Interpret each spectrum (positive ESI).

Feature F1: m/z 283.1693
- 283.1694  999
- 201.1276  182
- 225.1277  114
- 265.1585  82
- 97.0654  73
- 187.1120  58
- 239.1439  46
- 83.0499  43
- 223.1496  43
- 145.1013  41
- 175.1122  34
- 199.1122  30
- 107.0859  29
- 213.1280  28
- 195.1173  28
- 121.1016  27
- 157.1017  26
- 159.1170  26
The ion is C19H23O2+. Confidence 1.00. Retention time: 8.9 min.
Assigned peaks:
- 83.0499: C5H7O+
- 97.0654: C6H9O+
- 107.0859: C8H11+
- 121.1016: C9H13+
- 159.1170: C12H15+
- 175.1122: C12H15O+
- 187.1120: C13H15O+ loss of C6H8O
- 195.1173: C15H15+ loss of C4H8O2
- 199.1122: C14H15O+ loss of C5H8O
- 201.1276: C14H17O+ loss of C5H6O
- 213.1280: C15H17O+ loss of C4H6O
- 223.1496: C17H19+ loss of C2H4O2
- 225.1277: C16H17O+ loss of C3H6O
- 239.1439: C17H19O+ loss of C2H4O
- 283.1694: C19H23O2+ (precursor)

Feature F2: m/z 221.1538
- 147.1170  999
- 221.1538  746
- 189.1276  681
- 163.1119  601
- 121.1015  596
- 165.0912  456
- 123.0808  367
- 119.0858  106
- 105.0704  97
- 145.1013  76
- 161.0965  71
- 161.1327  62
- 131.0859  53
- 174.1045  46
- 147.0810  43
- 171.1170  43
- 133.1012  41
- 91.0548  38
The ion is C14H21O2+. Confidence 1.00. Retention time: 8.9 min.
Assigned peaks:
- 105.0704: C8H9+
- 119.0858: C9H11+
- 121.1015: C9H13+
- 123.0808: C8H11O+ loss of C6H10O
- 131.0859: C10H11+ loss of C4H10O2
- 147.0810: C10H11O+ loss of C4H10O
- 147.1170: C11H15+ loss of C3H6O2
- 161.0965: C11H13O+ loss of C3H8O
- 161.1327: C12H17+ loss of C2H4O2
- 163.1119: C11H15O+ loss of C3H6O
- 165.0912: C10H13O2+ loss of C4H8
- 171.1170: C13H15+ loss of CH6O2
- 189.1276: C13H17O+ loss of CH4O
- 221.1538: C14H21O2+ (precursor)

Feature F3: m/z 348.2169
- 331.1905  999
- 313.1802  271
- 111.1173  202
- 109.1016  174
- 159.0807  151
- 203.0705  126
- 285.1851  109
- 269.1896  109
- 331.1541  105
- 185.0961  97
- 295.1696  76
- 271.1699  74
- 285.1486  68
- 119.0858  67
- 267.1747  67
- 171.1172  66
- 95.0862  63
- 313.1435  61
Likely formula C20H26O4 ([M+NH4]+, ion C20H30NO4+). Confidence 0.98. Retention time: 8.9 min.
Assigned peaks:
- 95.0862: C7H11+
- 109.1016: C8H13+
- 111.1173: C8H15+
- 119.0858: C9H11+
- 159.0807: C11H11O+
- 171.1172: C13H15+
- 185.0961: C13H13O+
- 203.0705: C12H11O3+
- 267.1747: C19H23O+ loss of CH7NO3
- 271.1699: C18H23O2+ loss of C2H7NO2
- 285.1486: C18H21O3+ loss of C2H9NO
- 285.1851: C19H25O2+ loss of CH5NO2
- 295.1696: C20H23O2+ loss of 2 H2O + NH3
- 313.1802: C20H25O3+ loss of H2O + NH3
- 331.1905: C20H27O4+ loss of NH3

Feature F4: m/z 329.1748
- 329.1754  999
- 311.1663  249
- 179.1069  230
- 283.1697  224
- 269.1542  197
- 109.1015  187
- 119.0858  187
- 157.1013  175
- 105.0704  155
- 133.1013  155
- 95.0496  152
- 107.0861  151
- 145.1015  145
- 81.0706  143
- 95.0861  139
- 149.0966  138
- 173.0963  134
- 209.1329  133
The ion is C20H25O4+. Confidence 1.00. Retention time: 9.0 min.
Assigned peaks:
- 81.0706: C6H9+
- 95.0496: C6H7O+
- 95.0861: C7H11+
- 105.0704: C8H9+
- 107.0861: C8H11+
- 109.1015: C8H13+
- 119.0858: C9H11+
- 149.0966: C10H13O+
- 179.1069: C11H15O2+
- 209.1329: C16H17+
- 269.1542: C18H21O2+ loss of C2H4O2
- 283.1697: C19H23O2+ loss of CH2O2
- 311.1663: C20H23O3+ loss of H2O
- 329.1754: C20H25O4+ (precursor)

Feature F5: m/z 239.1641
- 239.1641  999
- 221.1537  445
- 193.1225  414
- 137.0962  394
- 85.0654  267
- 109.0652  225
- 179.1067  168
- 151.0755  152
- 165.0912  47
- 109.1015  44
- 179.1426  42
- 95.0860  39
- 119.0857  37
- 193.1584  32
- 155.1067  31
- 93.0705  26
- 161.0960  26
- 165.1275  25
Likely formula C14H22O3 ([M+H]+, ion C14H23O3+). Confidence 0.98. Retention time: 9.0 min.
Assigned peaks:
- 85.0654: C5H9O+
- 93.0705: C7H9+
- 95.0860: C7H11+
- 109.0652: C7H9O+
- 109.1015: C8H13+
- 119.0857: C9H11+
- 137.0962: C9H13O+
- 151.0755: C9H11O2+ loss of C5H12O
- 155.1067: C9H15O2+ loss of C5H8O
- 161.0960: C11H13O+ loss of C3H10O2
- 165.0912: C10H13O2+ loss of C4H10O
- 165.1275: C11H17O+ loss of C3H6O2
- 179.1067: C11H15O2+ loss of C3H8O
- 193.1225: C12H17O2+ loss of C2H6O
- 193.1584: C13H21O+ loss of CH2O2
- 221.1537: C14H21O2+ loss of H2O
- 239.1641: C14H23O3+ (precursor)

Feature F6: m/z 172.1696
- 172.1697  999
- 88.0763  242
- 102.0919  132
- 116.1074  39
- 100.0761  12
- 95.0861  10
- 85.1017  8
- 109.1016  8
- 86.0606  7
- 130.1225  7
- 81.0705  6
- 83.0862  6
Likely formula C10H21NO ([M+H]+, ion C10H22NO+). Confidence 1.00. Retention time: 9.0 min.
Chance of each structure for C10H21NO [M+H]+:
- Decanamide, CCCCCCCCCC(N)=O 0.20
- other 0.80
Assigned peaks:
- 88.0763: C4H10NO+ loss of C6H12
- 95.0861: C7H11+ loss of C3H11NO
- 100.0761: C5H10NO+ loss of C5H12
- 102.0919: C5H12NO+ loss of C5H10
- 116.1074: C6H14NO+ loss of C4H8
- 172.1697: C10H22NO+ (precursor)

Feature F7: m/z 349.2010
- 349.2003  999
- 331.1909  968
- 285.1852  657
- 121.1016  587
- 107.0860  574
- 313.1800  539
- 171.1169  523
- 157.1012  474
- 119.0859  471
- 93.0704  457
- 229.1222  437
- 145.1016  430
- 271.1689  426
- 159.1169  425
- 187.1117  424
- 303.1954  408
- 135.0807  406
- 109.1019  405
The ion is C20H29O5+. Confidence 1.00. Retention time: 9.1 min.
Assigned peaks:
- 93.0704: C7H9+
- 107.0860: C8H11+
- 109.1019: C8H13+
- 119.0859: C9H11+
- 121.1016: C9H13+
- 135.0807: C9H11O+
- 159.1169: C12H15+
- 171.1169: C13H15+
- 187.1117: C13H15O+
- 229.1222: C15H17O2+
- 285.1852: C19H25O2+ loss of CH2O2 + H2O
- 303.1954: C19H27O3+ loss of CH2O2
- 313.1800: C20H25O3+ loss of 2 H2O
- 331.1909: C20H27O4+ loss of H2O
- 349.2003: C20H29O5+ (precursor)

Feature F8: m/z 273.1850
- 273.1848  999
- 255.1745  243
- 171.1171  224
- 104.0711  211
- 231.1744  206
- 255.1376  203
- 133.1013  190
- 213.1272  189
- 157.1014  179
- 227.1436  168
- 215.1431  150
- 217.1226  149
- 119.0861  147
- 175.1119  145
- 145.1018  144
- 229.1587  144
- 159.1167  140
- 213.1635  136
The ion is C18H25O2+. Confidence 1.00. Retention time: 9.1 min.
Assigned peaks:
- 119.0861: C9H11+
- 159.1167: C12H15+
- 171.1171: C13H15+
- 175.1119: C12H15O+ loss of C6H10O
- 213.1272: C15H17O+ loss of C3H8O
- 213.1635: C16H21+ loss of C2H4O2
- 215.1431: C15H19O+ loss of C3H6O
- 217.1226: C14H17O2+ loss of C4H8
- 227.1436: C16H19O+ loss of C2H6O
- 229.1587: C16H21O+ loss of C2H4O
- 231.1744: C16H23O+ loss of C2H2O
- 255.1745: C18H23O+ loss of H2O
- 273.1848: C18H25O2+ (precursor)

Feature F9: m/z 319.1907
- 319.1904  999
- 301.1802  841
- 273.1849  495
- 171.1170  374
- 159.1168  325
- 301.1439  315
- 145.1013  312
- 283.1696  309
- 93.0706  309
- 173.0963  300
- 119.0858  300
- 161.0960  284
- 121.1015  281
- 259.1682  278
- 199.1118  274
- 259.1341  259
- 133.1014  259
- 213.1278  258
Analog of parthenolide (C=C1C(=O)OC2C1CCC(C)=CCCC1(C)OC21); mass difference +70.0419, +C4H6O. Formula C19H26O4, [M+H]+. The scaffold is a hypothesis. Retention time: 9.1 min.
Assigned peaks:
- 93.0706: C7H9+
- 119.0858: C9H11+
- 121.1015: C9H13+
- 159.1168: C12H15+
- 161.0960: C11H13O+
- 171.1170: C13H15+
- 199.1118: C14H15O+
- 213.1278: C15H17O+
- 259.1341: C16H19O3+ loss of C3H8O
- 273.1849: C18H25O2+ loss of CH2O2
- 283.1696: C19H23O2+ loss of 2 H2O
- 301.1802: C19H25O3+ loss of H2O
- 319.1904: C19H27O4+ (precursor)

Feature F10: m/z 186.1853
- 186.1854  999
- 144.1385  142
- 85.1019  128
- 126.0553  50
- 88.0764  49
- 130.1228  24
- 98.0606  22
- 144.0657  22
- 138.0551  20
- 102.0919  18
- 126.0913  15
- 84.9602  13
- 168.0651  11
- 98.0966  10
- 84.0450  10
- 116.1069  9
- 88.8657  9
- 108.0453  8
Likely formula C11H23NO ([M+H]+, ion C11H24NO+). Confidence 0.99. Retention time: 9.1 min.
Chance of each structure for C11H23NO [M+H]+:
- 6-methyl-N-propylheptanamide, CCCNC(=O)CCCCC(C)C 0.20
- N-propyloctanamide, CCCCCCCC(=O)NCCC 0.14
- other 0.66
Assigned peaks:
- 85.1019: C6H13+
- 88.0764: C4H10NO+ loss of C7H14
- 98.0966: C6H12N+ loss of C5H12O
- 102.0919: C5H12NO+ loss of C6H12
- 116.1069: C6H14NO+ loss of C5H10
- 130.1228: C7H16NO+ loss of C4H8
- 144.1385: C8H18NO+ loss of C3H6
- 186.1854: C11H24NO+ (precursor)

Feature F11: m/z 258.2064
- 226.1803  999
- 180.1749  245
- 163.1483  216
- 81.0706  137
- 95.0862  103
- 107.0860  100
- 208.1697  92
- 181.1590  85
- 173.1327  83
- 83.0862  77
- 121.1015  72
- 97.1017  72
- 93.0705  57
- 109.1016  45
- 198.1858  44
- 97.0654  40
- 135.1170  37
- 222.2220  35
The ion is C14H28NO3+. Class: Fatty Acyls. Confidence 1.00. Retention time: 9.1 min.
Assigned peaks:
- 81.0706: C6H9+
- 83.0862: C6H11+
- 93.0705: C7H9+
- 95.0862: C7H11+
- 97.1017: C7H13+
- 107.0860: C8H11+
- 109.1016: C8H13+
- 121.1015: C9H13+
- 163.1483: C12H19+ loss of C2H9NO3
- 173.1327: C13H17+ loss of CH11NO3
- 180.1749: C12H22N+ loss of C2H6O3
- 181.1590: C12H21O+ loss of C2H7NO2
- 198.1858: C12H24NO+ loss of C2H4O2
- 208.1697: C13H22NO+ loss of CH6O2
- 226.1803: C13H24NO2+ loss of CH4O

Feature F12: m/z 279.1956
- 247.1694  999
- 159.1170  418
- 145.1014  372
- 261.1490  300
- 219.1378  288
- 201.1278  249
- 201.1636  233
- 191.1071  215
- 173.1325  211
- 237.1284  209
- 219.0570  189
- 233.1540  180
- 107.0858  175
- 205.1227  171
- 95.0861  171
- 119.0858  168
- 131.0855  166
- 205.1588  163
The ion is C17H27O3+. Confidence 1.00. Retention time: 9.2 min.
Assigned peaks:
- 95.0861: C7H11+
- 107.0858: C8H11+
- 119.0858: C9H11+
- 131.0855: C10H11+
- 159.1170: C12H15+
- 173.1325: C13H17+
- 191.1071: C12H15O2+ loss of C5H12O
- 201.1278: C14H17O+ loss of C3H10O2
- 201.1636: C15H21+ loss of C2H6O3
- 205.1227: C13H17O2+ loss of C4H10O
- 205.1588: C14H21O+ loss of C3H6O2
- 219.1378: C14H19O2+ loss of C3H8O
- 233.1540: C15H21O2+ loss of C2H6O
- 247.1694: C16H23O2+ loss of CH4O

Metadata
Source given for the study: environmental samples
Acquired on: Q Exactive
Preparation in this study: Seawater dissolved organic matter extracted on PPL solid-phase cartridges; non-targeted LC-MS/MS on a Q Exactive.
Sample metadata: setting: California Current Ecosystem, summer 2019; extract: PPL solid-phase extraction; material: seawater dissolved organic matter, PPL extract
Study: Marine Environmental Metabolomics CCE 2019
